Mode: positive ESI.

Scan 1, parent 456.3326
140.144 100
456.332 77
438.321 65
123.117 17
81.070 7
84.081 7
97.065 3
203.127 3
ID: Likely formula C25H45NO6 ([M+H]+, ion C25H46NO6+). Confidence 0.93. tR 11.7 min.
Peaks:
456.332 C25H46NO6+ (precursor)
438.321 C25H44NO5+ (H2O lost)
140.144 C9H18N+
123.117 C9H15+
84.081 C5H10N+
81.070 C6H9+

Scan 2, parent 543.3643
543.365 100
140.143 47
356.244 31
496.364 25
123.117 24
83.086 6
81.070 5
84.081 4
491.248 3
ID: The ion is C28H51N2O8+. Confidence 0.93. tR 11.1 min.
Peaks:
543.365 C28H51N2O8+ (precursor)
356.244 C19H34NO5+
140.143 C9H18N+
123.117 C9H15+
84.081 C5H10N+
83.086 C6H11+
81.070 C6H9+

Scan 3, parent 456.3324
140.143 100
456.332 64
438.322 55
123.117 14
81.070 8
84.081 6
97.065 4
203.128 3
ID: Likely formula C25H45NO6 ([M+H]+, ion C25H46NO6+). Class: Fatty Acyls. Confidence 0.93. tR 11.8 min.
Peaks:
456.332 C25H46NO6+ (precursor)
438.322 C25H44NO5+ (H2O lost)
140.143 C9H18N+
123.117 C9H15+
84.081 C5H10N+
81.070 C6H9+

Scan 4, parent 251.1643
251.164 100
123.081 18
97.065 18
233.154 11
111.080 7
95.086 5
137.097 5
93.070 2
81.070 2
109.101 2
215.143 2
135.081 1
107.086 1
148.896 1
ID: Likely formula C15H22O3 ([M+H]+, ion C15H23O3+). Confidence 0.96. tR 10.9 min.
Peaks:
251.164 C15H23O3+ (precursor)
233.154 C15H21O2+ (H2O lost)
215.143 C15H19O+ (2 H2O lost)
137.097 C9H13O+
135.081 C9H11O+
123.081 C8H11O+
111.080 C7H11O+
109.101 C8H13+
107.086 C8H11+
97.065 C6H9O+
95.086 C7H11+
93.070 C7H9+
81.070 C6H9+

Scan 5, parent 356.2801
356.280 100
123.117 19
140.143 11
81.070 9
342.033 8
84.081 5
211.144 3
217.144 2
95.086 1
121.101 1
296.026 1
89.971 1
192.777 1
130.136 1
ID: Likely formula C20H37NO4 ([M+H]+, ion C20H38NO4+). Confidence 0.97. tR 11.6 min.
Ranked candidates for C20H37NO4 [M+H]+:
COC(=O)CCCCCCCCC(=O)OC1CC(C)(C)NC(C)(C)C1 (in silico) 20%
none of these 80%
Peaks:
356.280 C20H38NO4+ (precursor)
217.144 C11H21O4+
140.143 C9H18N+
123.117 C9H15+
95.086 C7H11+
84.081 C5H10N+
81.070 C6H9+

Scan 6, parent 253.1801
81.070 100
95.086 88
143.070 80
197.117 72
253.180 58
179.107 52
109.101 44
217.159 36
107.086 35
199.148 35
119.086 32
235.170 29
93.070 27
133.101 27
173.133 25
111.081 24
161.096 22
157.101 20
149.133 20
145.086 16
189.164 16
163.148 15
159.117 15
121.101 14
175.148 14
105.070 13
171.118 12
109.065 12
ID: The ion is C15H25O3+. Confidence 1.00. tR 11.2 min.
Peaks:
253.180 C15H25O3+ (precursor)
235.170 C15H23O2+ (H2O lost)
217.159 C15H21O+ (2 H2O lost)
199.148 C15H19+ (3 H2O lost)
197.117 C11H17O3+ (C4H8 lost)
189.164 C14H21+ (CH2O2 + H2O lost)
179.107 C11H15O2+ (C4H10O lost)
175.148 C13H19+ (C2H6O3 lost)
173.133 C13H17+ (C2H8O3 lost)
171.118 C13H15+ (C2H10O3 lost)
163.148 C12H19+ (C3H6O3 lost)
159.117 C12H15+ (C3H10O3 lost)
157.101 C12H13+ (C3H12O3 lost)
149.133 C11H17+
145.086 C7H13O3+
143.070 C7H11O3+
133.101 C10H13+
121.101 C9H13+
119.086 C9H11+
111.081 C7H11O+
109.101 C8H13+
109.065 C7H9O+
107.086 C8H11+
105.070 C8H9+
95.086 C7H11+
93.070 C7H9+
81.070 C6H9+

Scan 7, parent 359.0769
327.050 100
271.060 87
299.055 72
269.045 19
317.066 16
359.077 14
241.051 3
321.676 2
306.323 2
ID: The ion is C18H15O8+. Confidence 0.98. tR 11.8 min.
Peaks:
359.077 C18H15O8+ (precursor)
327.050 C17H11O7+ (CH4O lost)
317.066 C16H13O7+ (C2H2O lost)
299.055 C16H11O6+ (C2H4O2 lost)
271.060 C15H11O5+ (C3H4O3 lost)
269.045 C15H9O5+ (C3H6O3 lost)

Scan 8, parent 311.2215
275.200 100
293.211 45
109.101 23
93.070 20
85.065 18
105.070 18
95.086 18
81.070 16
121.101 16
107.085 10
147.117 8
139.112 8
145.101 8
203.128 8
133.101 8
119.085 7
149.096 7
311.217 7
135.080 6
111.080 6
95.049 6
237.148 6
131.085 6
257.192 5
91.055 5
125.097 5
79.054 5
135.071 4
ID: The ion is C18H31O4+. Class: Fatty Acyls. Confidence 1.00. tR 11.2 min.
Peaks:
293.211 C18H29O3+ (H2O lost)
275.200 C18H27O2+ (2 H2O lost)
237.148 C14H21O3+ (C4H10O lost)
203.128 C10H19O4+
149.096 C10H13O+
147.117 C11H15+
145.101 C11H13+
139.112 C9H15O+
135.080 C9H11O+
133.101 C10H13+
131.085 C10H11+
125.097 C8H13O+
121.101 C9H13+
119.085 C9H11+
111.080 C7H11O+
109.101 C8H13+
107.085 C8H11+
105.070 C8H9+
95.086 C7H11+
95.049 C6H7O+
93.070 C7H9+
91.055 C7H7+
85.065 C5H9O+
81.070 C6H9+
79.054 C6H7+

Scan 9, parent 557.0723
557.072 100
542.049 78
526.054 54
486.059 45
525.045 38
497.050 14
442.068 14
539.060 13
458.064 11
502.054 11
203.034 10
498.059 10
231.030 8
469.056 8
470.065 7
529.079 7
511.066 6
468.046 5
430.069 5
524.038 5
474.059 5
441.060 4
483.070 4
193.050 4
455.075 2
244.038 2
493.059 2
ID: Likely formula C29H16O12 ([M+H]+, ion C29H17O12+). Confidence 0.91. tR 11.9 min.
Ranked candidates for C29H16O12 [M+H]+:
Morakotin D, COc1cc(O)c2c(c1)C(=O)c1c(c(O)cc(O)c1-c1c(O)cc(O)c3c1C(=O)c1cc(O)cc(O)c1C3=O)C2=O 7%
COc1c2c(cc(O)c1-c1c(O)cc3c(c1O)C(=O)c1c(O)cc(O)cc1C3=O)C(=O)c1cc(O)cc(O)c1C2=O (in silico) 6%
COc1cc(O)c2c(c1-c1c(O)cc(O)c3c1C(=O)c1cc(O)cc(O)c1C3=O)C(=O)c1cc(O)cc(O)c1C2=O (in silico) 3%
none of these 84%
Peaks:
557.072 C29H17O12+ (precursor)
539.060 C29H15O11+ (H2O lost)
529.079 C28H17O11+ (CO lost)
511.066 C28H15O10+ (CH2O2 lost)
502.054 C26H14O11+•
498.059 C27H14O10+•
486.059 C26H14O10+•
483.070 C27H15O9+ (C2H2O3 lost)
458.064 C25H14O9+•
442.068 C25H14O8+•
441.060 C25H13O8+
231.030 C12H7O5+
203.034 C11H7O4+

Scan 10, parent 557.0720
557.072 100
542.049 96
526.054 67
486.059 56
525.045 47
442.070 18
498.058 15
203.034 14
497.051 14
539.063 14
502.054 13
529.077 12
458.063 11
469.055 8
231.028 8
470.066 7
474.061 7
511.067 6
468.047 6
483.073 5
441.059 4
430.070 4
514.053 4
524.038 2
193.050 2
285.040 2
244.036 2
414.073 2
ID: Likely formula C29H16O12 ([M+H]+, ion C29H17O12+). Confidence 0.91. tR 11.8 min.
Ranked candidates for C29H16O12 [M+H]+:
Morakotin D, COc1cc(O)c2c(c1)C(=O)c1c(c(O)cc(O)c1-c1c(O)cc(O)c3c1C(=O)c1cc(O)cc(O)c1C3=O)C2=O 7%
COc1c2c(cc(O)c1-c1c(O)cc3c(c1O)C(=O)c1c(O)cc(O)cc1C3=O)C(=O)c1cc(O)cc(O)c1C2=O (in silico) 6%
COc1cc(O)c2c(c1-c1c(O)cc(O)c3c1C(=O)c1cc(O)cc(O)c1C3=O)C(=O)c1cc(O)cc(O)c1C2=O (in silico) 3%
none of these 84%
Peaks:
557.072 C29H17O12+ (precursor)
539.063 C29H15O11+ (H2O lost)
529.077 C28H17O11+ (CO lost)
511.067 C28H15O10+ (CH2O2 lost)
502.054 C26H14O11+•
498.058 C27H14O10+•
486.059 C26H14O10+•
483.073 C27H15O9+ (C2H2O3 lost)
458.063 C25H14O9+•
442.070 C25H14O8+•
441.059 C25H13O8+
231.028 C12H7O5+
203.034 C11H7O4+

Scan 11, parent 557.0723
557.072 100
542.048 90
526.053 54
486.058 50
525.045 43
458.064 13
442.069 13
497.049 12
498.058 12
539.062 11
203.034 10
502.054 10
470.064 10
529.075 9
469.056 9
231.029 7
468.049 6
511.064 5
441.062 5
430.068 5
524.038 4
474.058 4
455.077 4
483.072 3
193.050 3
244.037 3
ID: Likely formula C29H16O12 ([M+H]+, ion C29H17O12+). Confidence 0.91. tR 11.7 min.
Ranked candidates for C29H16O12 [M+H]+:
Morakotin D, COc1cc(O)c2c(c1)C(=O)c1c(c(O)cc(O)c1-c1c(O)cc(O)c3c1C(=O)c1cc(O)cc(O)c1C3=O)C2=O 7%
COc1c2c(cc(O)c1-c1c(O)cc3c(c1O)C(=O)c1c(O)cc(O)cc1C3=O)C(=O)c1cc(O)cc(O)c1C2=O (in silico) 6%
COc1cc(O)c2c(c1-c1c(O)cc(O)c3c1C(=O)c1cc(O)cc(O)c1C3=O)C(=O)c1cc(O)cc(O)c1C2=O (in silico) 3%
none of these 84%
Peaks:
557.072 C29H17O12+ (precursor)
539.062 C29H15O11+ (H2O lost)
529.075 C28H17O11+ (CO lost)
511.064 C28H15O10+ (CH2O2 lost)
502.054 C26H14O11+•
498.058 C27H14O10+•
486.058 C26H14O10+•
470.064 C26H14O9+•
458.064 C25H14O9+•
442.069 C25H14O8+•
441.062 C25H13O8+
231.029 C12H7O5+
203.034 C11H7O4+

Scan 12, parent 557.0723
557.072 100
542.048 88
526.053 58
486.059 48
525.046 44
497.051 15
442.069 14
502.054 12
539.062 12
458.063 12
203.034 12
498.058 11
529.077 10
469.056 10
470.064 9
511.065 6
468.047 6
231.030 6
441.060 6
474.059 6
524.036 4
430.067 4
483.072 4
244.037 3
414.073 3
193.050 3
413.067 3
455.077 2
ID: Likely formula C29H16O12 ([M+H]+, ion C29H17O12+). Confidence 0.91. tR 11.6 min.
Ranked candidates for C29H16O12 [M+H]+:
Morakotin D, COc1cc(O)c2c(c1)C(=O)c1c(c(O)cc(O)c1-c1c(O)cc(O)c3c1C(=O)c1cc(O)cc(O)c1C3=O)C2=O 7%
COc1c2c(cc(O)c1-c1c(O)cc3c(c1O)C(=O)c1c(O)cc(O)cc1C3=O)C(=O)c1cc(O)cc(O)c1C2=O (in silico) 6%
COc1cc(O)c2c(c1-c1c(O)cc(O)c3c1C(=O)c1cc(O)cc(O)c1C3=O)C(=O)c1cc(O)cc(O)c1C2=O (in silico) 3%
none of these 84%
Peaks:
557.072 C29H17O12+ (precursor)
539.062 C29H15O11+ (H2O lost)
529.077 C28H17O11+ (CO lost)
511.065 C28H15O10+ (CH2O2 lost)
502.054 C26H14O11+•
498.058 C27H14O10+•
486.059 C26H14O10+•
483.072 C27H15O9+ (C2H2O3 lost)
470.064 C26H14O9+•
458.063 C25H14O9+•
442.069 C25H14O8+•
441.060 C25H13O8+
231.030 C12H7O5+
203.034 C11H7O4+

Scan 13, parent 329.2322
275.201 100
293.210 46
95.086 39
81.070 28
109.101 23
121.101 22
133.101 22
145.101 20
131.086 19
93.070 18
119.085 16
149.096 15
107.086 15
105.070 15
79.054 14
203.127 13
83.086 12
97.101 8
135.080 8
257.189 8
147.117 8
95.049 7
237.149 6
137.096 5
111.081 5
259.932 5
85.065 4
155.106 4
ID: The ion is C18H33O5+. Class: Fatty Acyls. Confidence 1.00. tR 11.2 min.
Peaks:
293.210 C18H29O3+ (2 H2O lost)
275.201 C18H27O2+ (3 H2O lost)
203.127 C10H19O4+
155.106 C9H15O2+
149.096 C10H13O+
147.117 C11H15+
145.101 C11H13+
137.096 C9H13O+
135.080 C9H11O+
133.101 C10H13+
131.086 C10H11+
121.101 C9H13+
119.085 C9H11+
111.081 C7H11O+
109.101 C8H13+
107.086 C8H11+
105.070 C8H9+
97.101 C7H13+
95.086 C7H11+
95.049 C6H7O+
93.070 C7H9+
85.065 C5H9O+
83.086 C6H11+
81.070 C6H9+
79.054 C6H7+

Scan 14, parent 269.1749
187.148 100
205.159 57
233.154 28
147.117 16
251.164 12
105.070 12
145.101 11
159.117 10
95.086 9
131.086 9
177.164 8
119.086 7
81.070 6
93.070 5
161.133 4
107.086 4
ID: Likely formula C15H24O4 ([M+H]+, ion C15H25O4+). Confidence 0.93. tR 10.5 min.
Peaks:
251.164 C15H23O3+ (H2O lost)
233.154 C15H21O2+ (2 H2O lost)
205.159 C14H21O+ (CH2O2 + H2O lost)
187.148 C14H19+ (CH6O4 lost)
177.164 C13H21+ (C2H4O4 lost)
159.117 C12H15+
147.117 C11H15+
145.101 C11H13+
131.086 C10H11+
119.086 C9H11+
105.070 C8H9+
95.086 C7H11+
93.070 C7H9+
81.070 C6H9+

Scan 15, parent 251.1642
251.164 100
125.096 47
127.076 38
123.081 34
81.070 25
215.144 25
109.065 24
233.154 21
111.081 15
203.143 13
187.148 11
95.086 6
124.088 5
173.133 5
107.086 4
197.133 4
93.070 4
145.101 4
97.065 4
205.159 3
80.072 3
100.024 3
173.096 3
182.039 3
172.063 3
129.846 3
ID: Likely formula C15H22O3 ([M+H]+, ion C15H23O3+). Confidence 0.92. tR 10.7 min.
Ranked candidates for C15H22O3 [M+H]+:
CC1=CC23OC4CC(CO)(O2)C(C)(C4)C3(C)CC1 18%
CC1=CC(=O)C(C)(C2(C)CCC(O)C23CO3)CC1 (in silico) 14%
FS-4, CC1(O)C=CC(C)(C2(C)CC(=O)C=C2CO)CC1 7%
none of these 61%
Peaks:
251.164 C15H23O3+ (precursor)
233.154 C15H21O2+ (H2O lost)
215.144 C15H19O+ (2 H2O lost)
205.159 C14H21O+ (CH2O2 lost)
203.143 C14H19O+ (CH4O2 lost)
197.133 C15H17+ (3 H2O lost)
187.148 C14H19+ (CH2O2 + H2O lost)
173.133 C13H17+ (C2H6O3 lost)
173.096 C12H13O+ (C3H10O2 lost)
145.101 C11H13+
127.076 C7H11O2+
125.096 C8H13O+
123.081 C8H11O+
111.081 C7H11O+
109.065 C7H9O+
107.086 C8H11+
97.065 C6H9O+
95.086 C7H11+
93.070 C7H9+
81.070 C6H9+

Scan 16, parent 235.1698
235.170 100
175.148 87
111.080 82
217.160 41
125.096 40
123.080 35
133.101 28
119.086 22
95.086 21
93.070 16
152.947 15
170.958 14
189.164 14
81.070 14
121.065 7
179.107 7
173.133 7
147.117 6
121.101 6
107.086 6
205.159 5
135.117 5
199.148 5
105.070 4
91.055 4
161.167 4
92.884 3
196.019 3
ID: The ion is C15H23O2+. Confidence 1.00. tR 10.9 min.
Peaks:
235.170 C15H23O2+ (precursor)
217.160 C15H21O+ (H2O lost)
205.159 C14H21O+ (CH2O lost)
199.148 C15H19+ (2 H2O lost)
189.164 C14H21+ (CH2O2 lost)
179.107 C11H15O2+ (C4H8 lost)
175.148 C13H19+ (C2H4O2 lost)
173.133 C13H17+ (C2H6O2 lost)
147.117 C11H15+ (C4H8O2 lost)
135.117 C10H15+
133.101 C10H13+
125.096 C8H13O+
123.080 C8H11O+
121.101 C9H13+
121.065 C8H9O+
119.086 C9H11+
111.080 C7H11O+
107.086 C8H11+
105.070 C8H9+
95.086 C7H11+
93.070 C7H9+
91.055 C7H7+
81.070 C6H9+

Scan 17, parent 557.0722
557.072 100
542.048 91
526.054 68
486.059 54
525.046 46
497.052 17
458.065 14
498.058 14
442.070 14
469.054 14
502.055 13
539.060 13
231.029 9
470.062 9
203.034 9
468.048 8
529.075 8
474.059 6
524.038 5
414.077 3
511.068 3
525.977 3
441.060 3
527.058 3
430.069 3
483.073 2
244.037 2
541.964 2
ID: Likely formula C29H16O12 ([M+H]+, ion C29H17O12+). Confidence 0.91. tR 12.0 min.
Ranked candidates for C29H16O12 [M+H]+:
Morakotin D, COc1cc(O)c2c(c1)C(=O)c1c(c(O)cc(O)c1-c1c(O)cc(O)c3c1C(=O)c1cc(O)cc(O)c1C3=O)C2=O 7%
COc1c2c(cc(O)c1-c1c(O)cc3c(c1O)C(=O)c1c(O)cc(O)cc1C3=O)C(=O)c1cc(O)cc(O)c1C2=O (in silico) 6%
COc1cc(O)c2c(c1-c1c(O)cc(O)c3c1C(=O)c1cc(O)cc(O)c1C3=O)C(=O)c1cc(O)cc(O)c1C2=O (in silico) 3%
none of these 84%
Peaks:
557.072 C29H17O12+ (precursor)
539.060 C29H15O11+ (H2O lost)
529.075 C28H17O11+ (CO lost)
502.055 C26H14O11+•
498.058 C27H14O10+•
486.059 C26H14O10+•
470.062 C26H14O9+•
458.065 C25H14O9+•
442.070 C25H14O8+•
231.029 C12H7O5+
203.034 C11H7O4+

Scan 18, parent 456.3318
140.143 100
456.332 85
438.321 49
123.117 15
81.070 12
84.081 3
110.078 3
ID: Likely formula C25H45NO6 ([M+H]+, ion C25H46NO6+). Confidence 0.93. tR 11.6 min.
Peaks:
456.332 C25H46NO6+ (precursor)
438.321 C25H44NO5+ (H2O lost)
140.143 C9H18N+
123.117 C9H15+
81.070 C6H9+

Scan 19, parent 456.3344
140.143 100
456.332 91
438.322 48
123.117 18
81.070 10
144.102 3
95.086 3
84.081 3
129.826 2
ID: Likely formula C25H45NO6 ([M+H]+, ion C25H46NO6+). Confidence 0.93. tR 11.5 min.
Peaks:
456.332 C25H46NO6+ (precursor)
438.322 C25H44NO5+ (H2O lost)
140.143 C9H18N+
123.117 C9H15+
81.070 C6H9+

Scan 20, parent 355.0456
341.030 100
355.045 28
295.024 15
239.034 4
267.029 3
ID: Likely formula C18H10O8 ([M+H]+, ion C18H11O8+). Confidence 0.95. tR 11.5 min.
Peaks:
355.045 C18H11O8+ (precursor)
341.030 C17H9O8+ (CH2 lost)

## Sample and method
Organism: Fusarium culmorum
MS platform: Q-Exactive
Preparation in this study: Extracts from PDA agar plates; untargeted LC-MS/MS on a Q-Exactive.
Treatment: monoculture
Medium: PDA agar
Project: Fusarium - Serratia Interaction
